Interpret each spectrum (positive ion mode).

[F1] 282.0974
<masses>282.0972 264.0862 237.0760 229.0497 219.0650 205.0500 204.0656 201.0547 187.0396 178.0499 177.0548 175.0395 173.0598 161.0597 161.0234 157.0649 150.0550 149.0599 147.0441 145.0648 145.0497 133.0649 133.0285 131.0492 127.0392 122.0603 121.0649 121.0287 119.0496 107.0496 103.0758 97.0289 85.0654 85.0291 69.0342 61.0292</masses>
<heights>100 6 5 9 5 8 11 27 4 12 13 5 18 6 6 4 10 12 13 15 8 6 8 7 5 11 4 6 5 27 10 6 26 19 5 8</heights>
Composition C13H16NO6+; not identified further. Estimated probability 0.99. Collision energy 27.5.
Peaks: 61.0292 C2H5O2+; 69.0342 C4H5O+; 85.0291 C4H5O2+ (C9H11NO4 lost); 85.0654 C5H9O+ (C8H7NO5 lost); 97.0289 C5H5O2+ (C8H11NO4 lost); 103.0758 C5H11O2+ (C8H5NO4 lost); 107.0496 C7H7O+ (C6H9NO5 lost); 119.0496 C8H7O+ (C5H9NO5 lost); 121.0287 C7H5O2+ (C6H11NO4 lost); 121.0649 C8H9O+ (C5H7NO5 lost); 122.0603 C7H8NO+ (C6H8O5 lost); 127.0392 C6H7O3+ (C7H9NO3 lost); 131.0492 C9H7O+ (C4H9NO5 lost); 133.0285 C8H5O2+ (C5H11NO4 lost); 133.0649 C9H9O+ (C4H7NO5 lost); 145.0497 C6H9O4+ (C7H7NO2 lost); 145.0648 C10H9O+ (C3H7NO5 lost); 147.0441 C9H7O2+ (C4H9NO4 lost); 149.0599 C9H9O2+ (C4H7NO4 lost); 150.0550 C8H8NO2+ (C5H8O4 lost); 157.0649 C11H9O+ (C2H7NO5 lost); 161.0234 C9H5O3+ (C4H11NO3 lost); 161.0597 C10H9O2+ (C3H7NO4 lost); 173.0598 C11H9O2+ (C2H7NO4 lost); 175.0395 C10H7O3+ (C3H9NO3 lost); 177.0548 C10H9O3+ (C3H7NO3 lost); 178.0499 C9H8NO3+ (C4H8O3 lost); 187.0396 C11H7O3+ (C2H9NO3 lost); 201.0547 C12H9O3+ (CH7NO3 lost); 204.0656 C11H10NO3+ (C2H6O3 lost); 205.0500 C11H9O4+ (C2H7NO2 lost); 219.0650 C12H11O4+ (CH5NO2 lost); 229.0497 C13H9O4+ (2 H2O + NH3 lost); 237.0760 C12H13O5+ (CH3NO lost); 282.0972 precursor

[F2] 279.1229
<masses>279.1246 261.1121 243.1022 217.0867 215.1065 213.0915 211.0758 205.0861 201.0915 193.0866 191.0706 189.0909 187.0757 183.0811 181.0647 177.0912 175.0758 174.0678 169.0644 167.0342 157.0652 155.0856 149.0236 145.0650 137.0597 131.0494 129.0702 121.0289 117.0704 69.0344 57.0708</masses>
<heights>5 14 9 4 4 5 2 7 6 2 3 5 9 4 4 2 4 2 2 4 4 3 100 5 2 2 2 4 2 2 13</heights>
C15H19O5+; most likely C15H18O5 as [M+H]+. No structure assigned. Estimated probability 0.92. Collision energy 27.5.
Peaks: 57.0708 C4H9+; 121.0289 C7H5O2+ (C8H14O3 lost); 145.0650 C10H9O+ (C5H10O4 lost); 149.0236 C8H5O3+ (C7H14O2 lost); 157.0652 C11H9O+ (C4H10O4 lost); 175.0758 C11H11O2+ (C4H8O3 lost); 181.0647 C13H9O+ (C2H10O4 lost); 187.0757 C12H11O2+ (C3H8O3 lost); 189.0909 C12H13O2+ (C3H6O3 lost); 201.0915 C13H13O2+ (C2H6O3 lost); 205.0861 C12H13O3+ (C3H6O2 lost); 213.0915 C14H13O2+ (CH6O3 lost); 243.1022 C15H15O3+ (2 H2O lost); 261.1121 C15H17O4+ (H2O lost); 279.1246 precursor

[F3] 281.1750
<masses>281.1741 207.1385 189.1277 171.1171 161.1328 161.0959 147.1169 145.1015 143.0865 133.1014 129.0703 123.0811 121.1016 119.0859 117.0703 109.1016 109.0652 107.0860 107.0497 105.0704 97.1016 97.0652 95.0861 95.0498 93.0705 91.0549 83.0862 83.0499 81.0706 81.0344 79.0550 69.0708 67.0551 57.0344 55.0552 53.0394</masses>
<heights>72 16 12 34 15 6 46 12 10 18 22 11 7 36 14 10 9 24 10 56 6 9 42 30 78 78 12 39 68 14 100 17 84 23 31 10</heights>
Composition C16H25O4+; not identified further. Estimated probability 1.00. Collision energy 27.5.
Peaks: 53.0394 C4H5+; 55.0552 C4H7+; 57.0344 C3H5O+; 67.0551 C5H7+; 69.0708 C5H9+; 79.0550 C6H7+; 81.0344 C5H5O+; 81.0706 C6H9+; 83.0499 C5H7O+ (C11H18O3 lost); 83.0862 C6H11+ (C10H14O4 lost); 91.0549 C7H7+ (C9H18O4 lost); 93.0705 C7H9+ (C9H16O4 lost); 95.0498 C6H7O+ (C10H18O3 lost); 95.0861 C7H11+ (C9H14O4 lost); 97.0652 C6H9O+ (C10H16O3 lost); 97.1016 C7H13+ (C9H12O4 lost); 105.0704 C8H9+ (C8H16O4 lost); 107.0497 C7H7O+ (C9H18O3 lost); 107.0860 C8H11+ (C8H14O4 lost); 109.0652 C7H9O+ (C9H16O3 lost); 109.1016 C8H13+ (C8H12O4 lost); 117.0703 C9H9+ (C7H16O4 lost); 119.0859 C9H11+ (C7H14O4 lost); 121.1016 C9H13+ (C7H12O4 lost); 123.0811 C8H11O+ (C8H14O3 lost); 129.0703 C10H9+ (C6H16O4 lost); 133.1014 C10H13+ (C6H12O4 lost); 143.0865 C11H11+ (C5H14O4 lost); 145.1015 C11H13+ (C5H12O4 lost); 147.1169 C11H15+ (C5H10O4 lost); 161.0959 C11H13O+ (C5H12O3 lost); 161.1328 C12H17+ (C4H8O4 lost); 171.1171 C13H15+ (C3H10O4 lost); 189.1277 C13H17O+ (C3H8O3 lost); 207.1385 C13H19O2+ (C3H6O2 lost); 281.1741 precursor

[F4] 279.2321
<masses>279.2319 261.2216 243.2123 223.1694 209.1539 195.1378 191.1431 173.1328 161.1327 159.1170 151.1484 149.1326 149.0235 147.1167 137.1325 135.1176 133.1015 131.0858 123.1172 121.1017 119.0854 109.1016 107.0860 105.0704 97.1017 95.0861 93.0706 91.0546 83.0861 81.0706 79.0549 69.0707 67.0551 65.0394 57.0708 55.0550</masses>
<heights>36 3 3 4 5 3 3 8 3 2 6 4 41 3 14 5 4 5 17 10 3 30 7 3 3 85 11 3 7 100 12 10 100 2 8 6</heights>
Composition C18H31O2+; not identified further. Likely class: Fatty Acyls. Estimated probability 1.00. Collision energy 27.5.
Peaks: 55.0550 C4H7+; 57.0708 C4H9+; 67.0551 C5H7+; 69.0707 C5H9+; 79.0549 C6H7+; 81.0706 C6H9+ (C12H22O2 lost); 83.0861 C6H11+ (C12H20O2 lost); 93.0706 C7H9+ (C11H22O2 lost); 95.0861 C7H11+ (C11H20O2 lost); 107.0860 C8H11+ (C10H20O2 lost); 109.1016 C8H13+ (C10H18O2 lost); 121.1017 C9H13+ (C9H18O2 lost); 123.1172 C9H15+ (C9H16O2 lost); 131.0858 C10H11+ (C8H20O2 lost); 135.1176 C10H15+ (C8H16O2 lost); 137.1325 C10H17+ (C8H14O2 lost); 151.1484 C11H19+ (C7H12O2 lost); 209.1539 C13H21O2+ (C5H10 lost); 279.2319 precursor

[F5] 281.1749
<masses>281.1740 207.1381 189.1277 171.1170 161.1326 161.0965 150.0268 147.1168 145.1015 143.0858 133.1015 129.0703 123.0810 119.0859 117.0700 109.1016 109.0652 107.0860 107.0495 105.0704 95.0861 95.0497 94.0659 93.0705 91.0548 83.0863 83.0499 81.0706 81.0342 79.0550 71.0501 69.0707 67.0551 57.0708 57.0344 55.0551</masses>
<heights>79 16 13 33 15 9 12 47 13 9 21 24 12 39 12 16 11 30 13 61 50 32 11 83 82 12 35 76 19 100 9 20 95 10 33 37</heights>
Composition C16H25O4+; not identified further. Estimated probability 1.00. Collision energy 27.5.
Peaks: 55.0551 C4H7+; 57.0344 C3H5O+; 57.0708 C4H9+; 67.0551 C5H7+; 69.0707 C5H9+; 71.0501 C4H7O+; 79.0550 C6H7+; 81.0342 C5H5O+; 81.0706 C6H9+; 83.0499 C5H7O+ (C11H18O3 lost); 83.0863 C6H11+ (C10H14O4 lost); 91.0548 C7H7+ (C9H18O4 lost); 93.0705 C7H9+ (C9H16O4 lost); 95.0497 C6H7O+ (C10H18O3 lost); 95.0861 C7H11+ (C9H14O4 lost); 105.0704 C8H9+ (C8H16O4 lost); 107.0495 C7H7O+ (C9H18O3 lost); 107.0860 C8H11+ (C8H14O4 lost); 109.0652 C7H9O+ (C9H16O3 lost); 109.1016 C8H13+ (C8H12O4 lost); 117.0700 C9H9+ (C7H16O4 lost); 119.0859 C9H11+ (C7H14O4 lost); 123.0810 C8H11O+ (C8H14O3 lost); 129.0703 C10H9+ (C6H16O4 lost); 133.1015 C10H13+ (C6H12O4 lost); 143.0858 C11H11+ (C5H14O4 lost); 145.1015 C11H13+ (C5H12O4 lost); 147.1168 C11H15+ (C5H10O4 lost); 161.0965 C11H13O+ (C5H12O3 lost); 161.1326 C12H17+ (C4H8O4 lost); 171.1170 C13H15+ (C3H10O4 lost); 189.1277 C13H17O+ (C3H8O3 lost); 207.1381 C13H19O2+ (C3H6O2 lost); 281.1740 precursor

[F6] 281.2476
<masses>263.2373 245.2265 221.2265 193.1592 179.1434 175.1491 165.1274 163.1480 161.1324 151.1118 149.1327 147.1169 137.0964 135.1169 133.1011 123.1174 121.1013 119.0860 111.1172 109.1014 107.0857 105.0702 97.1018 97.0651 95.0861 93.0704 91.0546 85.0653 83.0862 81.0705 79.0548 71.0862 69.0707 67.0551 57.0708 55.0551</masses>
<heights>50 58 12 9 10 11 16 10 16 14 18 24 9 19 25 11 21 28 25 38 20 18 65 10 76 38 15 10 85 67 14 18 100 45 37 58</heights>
Composition C18H33O2+; not identified further. Likely class: Fatty Acyls. Estimated probability 1.00. Collision energy 27.5.
Peaks: 55.0551 C4H7+; 57.0708 C4H9+; 67.0551 C5H7+; 69.0707 C5H9+; 71.0862 C5H11+; 79.0548 C6H7+; 81.0705 C6H9+; 83.0862 C6H11+ (C12H22O2 lost); 85.0653 C5H9O+ (C13H24O lost); 91.0546 C7H7+ (C11H26O2 lost); 93.0704 C7H9+ (C11H24O2 lost); 95.0861 C7H11+ (C11H22O2 lost); 97.0651 C6H9O+ (C12H24O lost); 97.1018 C7H13+ (C11H20O2 lost); 105.0702 C8H9+ (C10H24O2 lost); 107.0857 C8H11+ (C10H22O2 lost); 109.1014 C8H13+ (C10H20O2 lost); 111.1172 C8H15+ (C10H18O2 lost); 119.0860 C9H11+ (C9H22O2 lost); 121.1013 C9H13+ (C9H20O2 lost); 123.1174 C9H15+ (C9H18O2 lost); 133.1011 C10H13+ (C8H20O2 lost); 135.1169 C10H15+ (C8H18O2 lost); 137.0964 C9H13O+ (C9H20O lost); 147.1169 C11H15+ (C7H18O2 lost); 149.1327 C11H17+ (C7H16O2 lost); 151.1118 C10H15O+ (C8H18O lost); 163.1480 C12H19+ (C6H14O2 lost); 165.1274 C11H17O+ (C7H16O lost); 179.1434 C12H19O+ (C6H14O lost); 193.1592 C13H21O+ (C5H12O lost); 221.2265 C16H29+ (C2H4O2 lost); 245.2265 C18H29+ (2 H2O lost); 263.2373 C18H31O+ (H2O lost)

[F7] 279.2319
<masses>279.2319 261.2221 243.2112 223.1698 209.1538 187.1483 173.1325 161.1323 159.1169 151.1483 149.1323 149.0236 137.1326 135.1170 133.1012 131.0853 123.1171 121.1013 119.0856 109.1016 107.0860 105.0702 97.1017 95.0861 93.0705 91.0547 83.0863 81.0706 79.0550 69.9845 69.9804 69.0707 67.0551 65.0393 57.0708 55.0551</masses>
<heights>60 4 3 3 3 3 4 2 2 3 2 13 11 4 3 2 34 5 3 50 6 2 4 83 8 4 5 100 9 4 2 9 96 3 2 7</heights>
Composition C18H31O2+; not identified further. Likely class: Fatty Acyls. Estimated probability 1.00. Collision energy 27.5.
Peaks: 55.0551 C4H7+; 67.0551 C5H7+; 69.0707 C5H9+; 79.0550 C6H7+; 81.0706 C6H9+ (C12H22O2 lost); 83.0863 C6H11+ (C12H20O2 lost); 91.0547 C7H7+ (C11H24O2 lost); 93.0705 C7H9+ (C11H22O2 lost); 95.0861 C7H11+ (C11H20O2 lost); 107.0860 C8H11+ (C10H20O2 lost); 109.1016 C8H13+ (C10H18O2 lost); 121.1013 C9H13+ (C9H18O2 lost); 123.1171 C9H15+ (C9H16O2 lost); 137.1326 C10H17+ (C8H14O2 lost); 279.2319 precursor

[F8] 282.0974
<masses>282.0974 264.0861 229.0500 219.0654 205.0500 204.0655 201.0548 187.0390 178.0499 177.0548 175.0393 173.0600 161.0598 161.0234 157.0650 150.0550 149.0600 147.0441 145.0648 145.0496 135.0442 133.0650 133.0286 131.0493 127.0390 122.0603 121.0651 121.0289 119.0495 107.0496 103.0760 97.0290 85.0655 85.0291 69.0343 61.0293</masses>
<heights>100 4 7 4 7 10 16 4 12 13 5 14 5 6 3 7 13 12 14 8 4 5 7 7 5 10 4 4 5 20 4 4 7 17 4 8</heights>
Composition C13H16NO6+; not identified further. Estimated probability 0.99. Collision energy 27.5.
Peaks: 61.0293 C2H5O2+; 69.0343 C4H5O+; 85.0291 C4H5O2+ (C9H11NO4 lost); 85.0655 C5H9O+ (C8H7NO5 lost); 97.0290 C5H5O2+ (C8H11NO4 lost); 103.0760 C5H11O2+ (C8H5NO4 lost); 107.0496 C7H7O+ (C6H9NO5 lost); 119.0495 C8H7O+ (C5H9NO5 lost); 121.0289 C7H5O2+ (C6H11NO4 lost); 121.0651 C8H9O+ (C5H7NO5 lost); 122.0603 C7H8NO+ (C6H8O5 lost); 127.0390 C6H7O3+ (C7H9NO3 lost); 131.0493 C9H7O+ (C4H9NO5 lost); 133.0286 C8H5O2+ (C5H11NO4 lost); 133.0650 C9H9O+ (C4H7NO5 lost); 135.0442 C8H7O2+ (C5H9NO4 lost); 145.0496 C6H9O4+ (C7H7NO2 lost); 145.0648 C10H9O+ (C3H7NO5 lost); 147.0441 C9H7O2+ (C4H9NO4 lost); 149.0600 C9H9O2+ (C4H7NO4 lost); 150.0550 C8H8NO2+ (C5H8O4 lost); 157.0650 C11H9O+ (C2H7NO5 lost); 161.0234 C9H5O3+ (C4H11NO3 lost); 161.0598 C10H9O2+ (C3H7NO4 lost); 173.0600 C11H9O2+ (C2H7NO4 lost); 175.0393 C10H7O3+ (C3H9NO3 lost); 177.0548 C10H9O3+ (C3H7NO3 lost); 178.0499 C9H8NO3+ (C4H8O3 lost); 187.0390 C11H7O3+ (C2H9NO3 lost); 201.0548 C12H9O3+ (CH7NO3 lost); 204.0655 C11H10NO3+ (C2H6O3 lost); 205.0500 C11H9O4+ (C2H7NO2 lost); 219.0654 C12H11O4+ (CH5NO2 lost); 229.0500 C13H9O4+ (2 H2O + NH3 lost); 282.0974 precursor

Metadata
Organism listed for the study: Macadamia ternifolia
Mass spectrometer: Q Exactive
Dataset: Reference metabolome of Macadamia ternifolia, several tissues, redundant spectra removed
